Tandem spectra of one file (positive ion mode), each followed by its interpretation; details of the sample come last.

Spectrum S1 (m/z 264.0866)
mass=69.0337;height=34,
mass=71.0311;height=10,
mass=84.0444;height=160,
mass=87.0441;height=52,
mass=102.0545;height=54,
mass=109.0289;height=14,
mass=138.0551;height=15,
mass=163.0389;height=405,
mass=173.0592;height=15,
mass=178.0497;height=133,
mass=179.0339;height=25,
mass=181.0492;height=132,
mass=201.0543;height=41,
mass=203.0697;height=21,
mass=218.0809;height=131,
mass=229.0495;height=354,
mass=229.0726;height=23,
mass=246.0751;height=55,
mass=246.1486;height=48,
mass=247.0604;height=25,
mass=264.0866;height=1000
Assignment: The ion is C13H14NO5+. tR 3.4 min.

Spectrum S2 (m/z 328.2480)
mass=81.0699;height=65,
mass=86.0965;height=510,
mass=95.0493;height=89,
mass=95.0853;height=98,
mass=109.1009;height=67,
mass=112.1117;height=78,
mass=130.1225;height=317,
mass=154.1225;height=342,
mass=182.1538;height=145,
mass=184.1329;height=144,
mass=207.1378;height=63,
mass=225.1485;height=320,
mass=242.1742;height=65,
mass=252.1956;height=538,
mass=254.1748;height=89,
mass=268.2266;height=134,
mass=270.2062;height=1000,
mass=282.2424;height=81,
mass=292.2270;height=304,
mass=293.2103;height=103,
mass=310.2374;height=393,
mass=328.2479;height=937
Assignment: The ion is C18H34NO4+. tR 3.5 min.

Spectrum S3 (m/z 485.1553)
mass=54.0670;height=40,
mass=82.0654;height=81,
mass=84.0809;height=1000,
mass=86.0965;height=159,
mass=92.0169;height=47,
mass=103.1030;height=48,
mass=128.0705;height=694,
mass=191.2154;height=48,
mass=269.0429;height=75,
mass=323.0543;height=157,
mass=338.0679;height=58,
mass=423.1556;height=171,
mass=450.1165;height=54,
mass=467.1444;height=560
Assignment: Precursor ion composition C24H25N2O9+; no structure assigned. tR 3.5 min.

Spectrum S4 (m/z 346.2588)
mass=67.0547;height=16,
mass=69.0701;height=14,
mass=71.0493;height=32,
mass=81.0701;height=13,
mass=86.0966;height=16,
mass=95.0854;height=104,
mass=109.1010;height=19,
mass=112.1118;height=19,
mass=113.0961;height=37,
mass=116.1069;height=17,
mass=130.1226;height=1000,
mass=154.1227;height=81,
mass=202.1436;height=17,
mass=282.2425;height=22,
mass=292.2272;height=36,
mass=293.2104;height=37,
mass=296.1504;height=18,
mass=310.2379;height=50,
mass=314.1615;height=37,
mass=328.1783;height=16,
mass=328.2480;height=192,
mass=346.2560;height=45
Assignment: C18H36NO5+; most likely C18H35NO5 as [M+H]+. No structure assigned. Likely class: Fatty Acyls. tR 3.5 min.

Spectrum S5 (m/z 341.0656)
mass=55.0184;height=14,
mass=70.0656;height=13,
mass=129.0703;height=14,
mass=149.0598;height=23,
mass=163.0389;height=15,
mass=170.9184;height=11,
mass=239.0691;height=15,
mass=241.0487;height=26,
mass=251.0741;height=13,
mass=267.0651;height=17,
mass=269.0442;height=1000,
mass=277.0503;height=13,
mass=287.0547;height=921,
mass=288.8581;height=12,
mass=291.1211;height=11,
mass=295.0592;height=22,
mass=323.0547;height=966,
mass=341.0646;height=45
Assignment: The ion is C18H13O7+. tR 3.4 min.

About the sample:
Source given for the study: environmental samples
Mass spectrometer: Q Exactive
Method: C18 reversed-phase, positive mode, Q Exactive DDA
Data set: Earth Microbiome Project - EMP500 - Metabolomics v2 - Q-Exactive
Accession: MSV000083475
